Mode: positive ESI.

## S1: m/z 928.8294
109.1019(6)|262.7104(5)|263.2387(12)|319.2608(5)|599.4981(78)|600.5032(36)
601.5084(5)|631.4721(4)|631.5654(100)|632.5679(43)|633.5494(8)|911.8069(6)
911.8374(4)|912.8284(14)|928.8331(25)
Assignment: Composition C59H110NO6+; not identified further. Likely class: Glycerolipids. Estimated probability 0.98. RT 9.1 min. Collision energy 20.
Assigned peaks: m/z 109.1019 C8H13+; m/z 263.2387 C18H31O+; m/z 319.2608 C21H35O2+; m/z 631.5654 C41H75O4+; m/z 633.5494 C40H73O5+; m/z 911.8069 C59H107O6+ (NH3 lost); m/z 928.8331 C59H110NO6+ (precursor)

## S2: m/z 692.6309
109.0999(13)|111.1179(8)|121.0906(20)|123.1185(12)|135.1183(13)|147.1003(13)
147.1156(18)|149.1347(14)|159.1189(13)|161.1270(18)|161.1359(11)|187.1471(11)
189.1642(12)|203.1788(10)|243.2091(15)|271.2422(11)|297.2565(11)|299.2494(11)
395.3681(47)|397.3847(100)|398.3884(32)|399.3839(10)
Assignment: Likely formula C47H78O2 ([M+NH4]+, ion C47H82NO2+). Likely class: Steroids and steroid derivatives. Estimated probability 0.98. RT 9.0 min. Collision energy 20.
Assigned peaks: m/z 111.1179 C8H15+; m/z 187.1471 C14H19+; m/z 189.1642 C14H21+; m/z 203.1788 C15H23+; m/z 243.2091 C18H27+; m/z 271.2422 C20H31+; m/z 297.2565 C22H33+; m/z 395.3681 C29H47+; m/z 397.3847 C29H49+
Ranked candidates for C47H78O2 [M+NH4]+: CCCCCC=CCC=CCC=CCCCCC(=O)OC1CCC2(C)C(=CCC3C2CCC2(C)C(C(C)CCC(CC)C(C)C)CCC32)C1 17%; SE 29:1/18:3, CCC=CCC=CCC=CCCCCCCCC(=O)OC1CCC2(C)C(=CCC3C2CCC2(C)C(C(C)CCC(CC)C(C)C)CCC32)C1 11%; CCC=CCC=CCC=CCCCCCCCCC(=O)OC1CCC2(C)C(=CCC3C2CCC2(C)C(C(C)CCC(C)C(C)C)CCC32)C1 8%; other 64%

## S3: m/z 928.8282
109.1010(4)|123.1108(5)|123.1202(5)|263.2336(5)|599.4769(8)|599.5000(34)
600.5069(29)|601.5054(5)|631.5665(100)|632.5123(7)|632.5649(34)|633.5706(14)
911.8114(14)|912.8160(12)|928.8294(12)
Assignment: Composition C59H110NO6+; not identified further. Likely class: Glycerolipids. Estimated probability 0.98. RT 9.1 min. Collision energy 20.
Assigned peaks: m/z 109.1010 C8H13+; m/z 599.5000 C39H67O4+; m/z 600.5069 C39H68O4+•; m/z 631.5665 C41H75O4+; m/z 632.5649 C40H74NO4+; m/z 911.8114 C59H107O6+ (NH3 lost); m/z 912.8160 C59H108O6+•; m/z 928.8294 C59H110NO6+ (precursor)

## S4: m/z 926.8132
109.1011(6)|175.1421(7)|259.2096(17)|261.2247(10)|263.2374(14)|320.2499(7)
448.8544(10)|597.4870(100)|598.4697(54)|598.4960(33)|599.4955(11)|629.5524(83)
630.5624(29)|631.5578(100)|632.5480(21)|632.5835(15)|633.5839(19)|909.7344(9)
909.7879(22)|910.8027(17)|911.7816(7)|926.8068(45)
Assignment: Composition C59H108NO6+; not identified further. Likely class: Glycerolipids. Estimated probability 0.99. RT 8.8 min. Collision energy 20.
Assigned peaks: m/z 109.1011 C8H13+; m/z 263.2374 C18H31O+; m/z 597.4870 C39H65O4+; m/z 598.4960 C39H66O4+•; m/z 629.5524 C41H73O4+; m/z 630.5624 C37H76NO6+; m/z 631.5578 C40H73NO4+•; m/z 632.5835 C37H78NO6+; m/z 633.5839 C41H77O4+; m/z 909.7879 C59H105O6+ (NH3 lost); m/z 910.8027 C59H106O6+•; m/z 926.8068 C59H108NO6+ (precursor)

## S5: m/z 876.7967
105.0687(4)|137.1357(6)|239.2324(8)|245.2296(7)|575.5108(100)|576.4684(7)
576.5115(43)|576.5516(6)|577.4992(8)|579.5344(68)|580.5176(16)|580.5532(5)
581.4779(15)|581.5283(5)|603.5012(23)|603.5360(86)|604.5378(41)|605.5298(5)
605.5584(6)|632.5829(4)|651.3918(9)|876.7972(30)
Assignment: Composition C55H106NO6+; not identified further. Likely class: Glycerolipids. Estimated probability 0.99. RT 9.0 min. Collision energy 20.
Assigned peaks: m/z 105.0687 C8H9+; m/z 579.5344 C37H71O4+; m/z 581.4779 C35H65O6+; m/z 603.5360 C39H71O4+; m/z 632.5829 C37H78NO6+; m/z 876.7972 C55H106NO6+ (precursor)

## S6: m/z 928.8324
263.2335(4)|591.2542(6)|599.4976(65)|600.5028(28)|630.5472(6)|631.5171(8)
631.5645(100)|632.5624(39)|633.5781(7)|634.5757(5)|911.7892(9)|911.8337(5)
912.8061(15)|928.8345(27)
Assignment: Composition C59H110NO6+; not identified further. Likely class: Glycerolipids. Estimated probability 0.98. RT 9.1 min. Collision energy 20.
Assigned peaks: m/z 630.5472 C40H72NO4+; m/z 631.5645 C41H75O4+; m/z 632.5624 C40H74NO4+; m/z 633.5781 C41H77O4+; m/z 634.5757 C40H76NO4+; m/z 912.8061 C58H106NO6+ (CH4 lost); m/z 928.8345 C59H110NO6+ (precursor)

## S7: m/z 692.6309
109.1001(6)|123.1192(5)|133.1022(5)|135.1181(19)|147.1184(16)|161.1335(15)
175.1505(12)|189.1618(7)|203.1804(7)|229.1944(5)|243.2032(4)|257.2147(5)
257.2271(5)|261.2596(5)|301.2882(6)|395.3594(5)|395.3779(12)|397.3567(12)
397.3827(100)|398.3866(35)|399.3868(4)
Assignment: Likely formula C47H78O2 ([M+NH4]+, ion C47H82NO2+). Likely class: Steroids and steroid derivatives. Estimated probability 0.93. RT 8.9 min. Collision energy 20.
Assigned peaks: m/z 109.1001 C8H13+; m/z 133.1022 C10H13+; m/z 161.1335 C12H17+; m/z 203.1804 C15H23+; m/z 229.1944 C17H25+; m/z 257.2271 C19H29+; m/z 261.2596 C19H33+; m/z 301.2882 C22H37+; m/z 397.3827 C29H49+
Ranked candidates for C47H78O2 [M+NH4]+: CCCCCC=CCC=CCC=CCCCCC(=O)OC1CCC2(C)C(=CCC3C2CCC2(C)C(C(C)CCC(CC)C(C)C)CCC32)C1 46%; other 54%

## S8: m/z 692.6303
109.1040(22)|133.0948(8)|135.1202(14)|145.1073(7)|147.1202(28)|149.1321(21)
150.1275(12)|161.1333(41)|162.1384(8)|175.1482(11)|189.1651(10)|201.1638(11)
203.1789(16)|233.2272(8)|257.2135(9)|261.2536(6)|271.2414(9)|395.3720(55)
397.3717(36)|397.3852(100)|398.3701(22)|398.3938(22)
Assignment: Composition C47H82NO2+; not identified further. Likely class: Steroids and steroid derivatives. Estimated probability 0.98. RT 9.0 min. Collision energy 20.
Assigned peaks: m/z 149.1321 C11H17+; m/z 150.1275 C10H16N+; m/z 161.1333 C12H17+; m/z 175.1482 C13H19+; m/z 189.1651 C14H21+; m/z 201.1638 C15H21+; m/z 203.1789 C15H23+; m/z 233.2272 C17H29+; m/z 271.2414 C20H31+; m/z 397.3717 C28H47N+•; m/z 397.3852 C29H49+

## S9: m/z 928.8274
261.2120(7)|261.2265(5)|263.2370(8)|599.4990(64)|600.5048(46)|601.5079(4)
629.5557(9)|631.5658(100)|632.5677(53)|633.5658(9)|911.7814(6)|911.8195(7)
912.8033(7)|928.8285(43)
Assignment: [M+NH4]+ of TG 56:4, C59H106O6 (rule-based lipid annotation). RT 9.1 min. Collision energy 20.
Assigned peaks: m/z 263.2370 C18H31O+; m/z 599.4990 C39H67O4+; m/z 631.5658 C41H75O4+; m/z 912.8033 C58H106NO6+ (CH4 lost); m/z 928.8285 C59H110NO6+ (precursor)

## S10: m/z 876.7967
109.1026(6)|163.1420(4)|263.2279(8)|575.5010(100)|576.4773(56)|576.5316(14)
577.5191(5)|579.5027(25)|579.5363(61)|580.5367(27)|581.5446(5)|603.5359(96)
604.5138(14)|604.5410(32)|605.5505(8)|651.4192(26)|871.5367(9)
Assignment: Lipid: TG 52:2 (C55H102O6, [M+NH4]+). RT 8.9 min. Collision energy 20.
Assigned peaks: m/z 575.5010 C37H67O4+; m/z 576.4773 C36H64O5+•; m/z 576.5316 C37H70NO3+; m/z 577.5191 C37H69O4+; m/z 579.5027 C36H67O5+; m/z 579.5363 C37H71O4+; m/z 603.5359 C39H71O4+; m/z 605.5505 C39H73O4+

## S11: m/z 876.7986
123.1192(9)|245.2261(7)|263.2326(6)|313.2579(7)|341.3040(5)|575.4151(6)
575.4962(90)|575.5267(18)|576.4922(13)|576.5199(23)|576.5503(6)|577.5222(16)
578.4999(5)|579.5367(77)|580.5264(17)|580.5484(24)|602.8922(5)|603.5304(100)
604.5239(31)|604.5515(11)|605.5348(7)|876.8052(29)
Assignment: Composition C55H106NO6+; not identified further. Likely class: Glycerolipids. Estimated probability 0.99. RT 8.9 min. Collision energy 20.
Assigned peaks: m/z 245.2261 C18H29+; m/z 341.3040 C21H41O3+; m/z 575.5267 C34H71O6+; m/z 576.5199 C33H70NO6+; m/z 577.5222 C37H69O4+; m/z 579.5367 C37H71O4+; m/z 580.5264 C36H70NO4+; m/z 603.5304 C39H71O4+; m/z 604.5515 C35H74NO6+; m/z 876.8052 C55H106NO6+ (precursor)

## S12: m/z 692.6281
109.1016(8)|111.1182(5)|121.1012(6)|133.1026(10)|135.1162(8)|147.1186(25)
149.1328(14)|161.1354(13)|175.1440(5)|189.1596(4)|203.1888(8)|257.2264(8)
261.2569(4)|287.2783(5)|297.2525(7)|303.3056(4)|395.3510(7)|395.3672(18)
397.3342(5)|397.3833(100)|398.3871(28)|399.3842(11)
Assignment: Likely formula C47H78O2 ([M+NH4]+, ion C47H82NO2+). Likely class: Steroids and steroid derivatives. Estimated probability 0.92. RT 9.0 min. Collision energy 20.
Assigned peaks: m/z 109.1016 C8H13+; m/z 149.1328 C11H17+; m/z 257.2264 C19H29+; m/z 261.2569 C19H33+; m/z 303.3056 C22H39+; m/z 395.3672 C29H47+; m/z 397.3833 C29H49+; m/z 399.3842 C28H49N+•
Ranked candidates for C47H78O2 [M+NH4]+: CCCCCC=CCC=CCC=CCCCCC(=O)OC1CCC2(C)C(=CCC3C2CCC2(C)C(C(C)CCC(CC)C(C)C)CCC32)C1 46%; other 54%

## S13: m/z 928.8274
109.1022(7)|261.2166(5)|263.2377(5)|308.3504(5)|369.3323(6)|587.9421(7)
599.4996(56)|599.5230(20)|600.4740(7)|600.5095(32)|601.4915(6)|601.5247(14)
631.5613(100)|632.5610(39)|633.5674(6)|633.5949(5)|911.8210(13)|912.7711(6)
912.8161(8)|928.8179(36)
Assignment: Composition C59H110NO6+; not identified further. Likely class: Glycerolipids. Estimated probability 0.98. RT 9.1 min. Collision energy 20.
Assigned peaks: m/z 109.1022 C8H13+; m/z 263.2377 C18H31O+; m/z 599.4996 C39H67O4+; m/z 599.5230 C36H71O6+; m/z 600.5095 C39H68O4+•; m/z 631.5613 C41H75O4+; m/z 632.5610 C40H74NO4+

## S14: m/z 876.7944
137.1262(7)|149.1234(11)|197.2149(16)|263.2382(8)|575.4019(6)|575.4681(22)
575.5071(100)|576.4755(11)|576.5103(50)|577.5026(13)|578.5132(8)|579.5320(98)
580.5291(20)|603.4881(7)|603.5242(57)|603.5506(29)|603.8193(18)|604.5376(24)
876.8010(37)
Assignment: Composition C55H106NO6+; not identified further. Likely class: Glycerolipids. Estimated probability 0.96. RT 8.9 min. Collision energy 20.
Assigned peaks: m/z 263.2382 C18H31O+; m/z 575.5071 C37H67O4+; m/z 576.4755 C36H64O5+•; m/z 577.5026 C36H67NO4+•; m/z 579.5320 C37H71O4+; m/z 580.5291 C36H70NO4+; m/z 603.5242 C38H69NO4+•; m/z 876.8010 C55H106NO6+ (precursor)

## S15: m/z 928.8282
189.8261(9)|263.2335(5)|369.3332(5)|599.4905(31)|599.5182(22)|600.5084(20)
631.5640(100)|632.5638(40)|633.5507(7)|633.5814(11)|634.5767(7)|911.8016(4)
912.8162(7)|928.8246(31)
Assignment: Composition C59H110NO6+; not identified further. Likely class: Glycerolipids. Estimated probability 0.98. RT 9.1 min. Collision energy 20.
Assigned peaks: m/z 599.4905 C38H65NO4+•; m/z 600.5084 C39H68O4+•; m/z 631.5640 C41H75O4+; m/z 632.5638 C40H74NO4+; m/z 633.5814 C41H77O4+; m/z 634.5767 C40H76NO4+; m/z 911.8016 C59H107O6+ (NH3 lost); m/z 928.8246 C59H110NO6+ (precursor)

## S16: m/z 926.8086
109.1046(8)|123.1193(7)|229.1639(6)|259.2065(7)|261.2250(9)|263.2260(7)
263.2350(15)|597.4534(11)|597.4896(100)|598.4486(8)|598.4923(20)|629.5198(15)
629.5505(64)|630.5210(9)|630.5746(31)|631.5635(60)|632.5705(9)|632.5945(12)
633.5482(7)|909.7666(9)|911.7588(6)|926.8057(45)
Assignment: triacylglycerol; TG 56:5; C59H104O6; [M+NH4]+. Sum composition; the individual chains are not resolved. RT 8.8 min. Collision energy 20.
Assigned peaks: m/z 259.2065 C18H27O+; m/z 263.2350 C18H31O+; m/z 597.4896 C39H65O4+; m/z 629.5505 C41H73O4+; m/z 631.5635 C41H75O4+; m/z 632.5945 C41H78NO3+; m/z 633.5482 C40H73O5+

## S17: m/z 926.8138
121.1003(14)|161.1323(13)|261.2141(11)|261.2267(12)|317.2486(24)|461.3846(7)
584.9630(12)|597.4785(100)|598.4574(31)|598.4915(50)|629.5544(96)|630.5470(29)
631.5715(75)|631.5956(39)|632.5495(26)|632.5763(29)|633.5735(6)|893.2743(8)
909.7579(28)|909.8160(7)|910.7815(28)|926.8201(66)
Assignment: Composition C59H108NO6+; not identified further. Likely class: Glycerolipids. Estimated probability 0.99. RT 8.8 min. Collision energy 20.
Assigned peaks: m/z 161.1323 C12H17+; m/z 317.2486 C21H33O2+; m/z 461.3846 C26H53O6+; m/z 597.4785 C38H63NO4+•; m/z 598.4574 C38H62O5+•; m/z 598.4915 C39H66O4+•; m/z 629.5544 C41H73O4+; m/z 630.5470 C40H72NO4+; m/z 910.7815 C58H104NO6+ (CH4 lost); m/z 926.8201 C59H108NO6+ (precursor)

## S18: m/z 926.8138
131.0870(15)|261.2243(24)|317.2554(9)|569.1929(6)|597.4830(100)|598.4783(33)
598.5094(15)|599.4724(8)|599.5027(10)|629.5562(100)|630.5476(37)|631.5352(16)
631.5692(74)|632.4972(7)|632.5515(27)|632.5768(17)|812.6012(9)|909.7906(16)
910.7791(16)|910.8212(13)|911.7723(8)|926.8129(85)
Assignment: Composition C59H108NO6+; not identified further. Likely class: Glycerolipids. Estimated probability 0.98. RT 8.8 min. Collision energy 20.
Assigned peaks: m/z 599.5027 C39H67O4+; m/z 630.5476 C40H72NO4+; m/z 631.5692 C41H75O4+; m/z 632.5768 C41H76O4+•; m/z 909.7906 C59H105O6+ (NH3 lost); m/z 910.7791 C58H104NO6+ (CH4 lost); m/z 926.8129 C59H108NO6+ (precursor)

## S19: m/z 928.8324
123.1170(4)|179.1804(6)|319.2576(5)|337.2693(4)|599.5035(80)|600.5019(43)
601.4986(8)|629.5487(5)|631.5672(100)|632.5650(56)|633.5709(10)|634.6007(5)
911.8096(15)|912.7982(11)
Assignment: Composition C59H110NO6+; not identified further. Likely class: Glycerolipids. Estimated probability 0.98. RT 9.1 min. Collision energy 20.
Assigned peaks: m/z 123.1170 C9H15+; m/z 179.1804 C13H23+; m/z 599.5035 C39H67O4+; m/z 600.5019 C38H66NO4+; m/z 629.5487 C41H73O4+; m/z 631.5672 C41H75O4+; m/z 632.5650 C40H74NO4+; m/z 911.8096 C59H107O6+ (NH3 lost); m/z 912.7982 C58H106NO6+ (CH4 lost)

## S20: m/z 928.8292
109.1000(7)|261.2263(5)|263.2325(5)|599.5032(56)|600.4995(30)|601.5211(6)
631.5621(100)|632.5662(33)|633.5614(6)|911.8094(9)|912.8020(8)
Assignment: Composition C59H110NO6+; not identified further. Likely class: Glycerolipids. Estimated probability 0.98. RT 9.1 min. Collision energy 20.
Assigned peaks: m/z 109.1000 C8H13+; m/z 599.5032 C39H67O4+; m/z 600.4995 C38H66NO4+; m/z 601.5211 C39H69O4+; m/z 631.5621 C41H75O4+; m/z 911.8094 C59H107O6+ (NH3 lost); m/z 912.8020 C58H106NO6+ (CH4 lost)

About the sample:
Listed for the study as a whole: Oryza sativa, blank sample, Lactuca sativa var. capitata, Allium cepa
Mass spectrometer: Waters Xevo G2 Q-Tof
Sample: tissue: leaf, stem; cultivar: Kujou futonegi; growth med: soil (promix and vermiculite); organism: Allium fistulosum
Dataset: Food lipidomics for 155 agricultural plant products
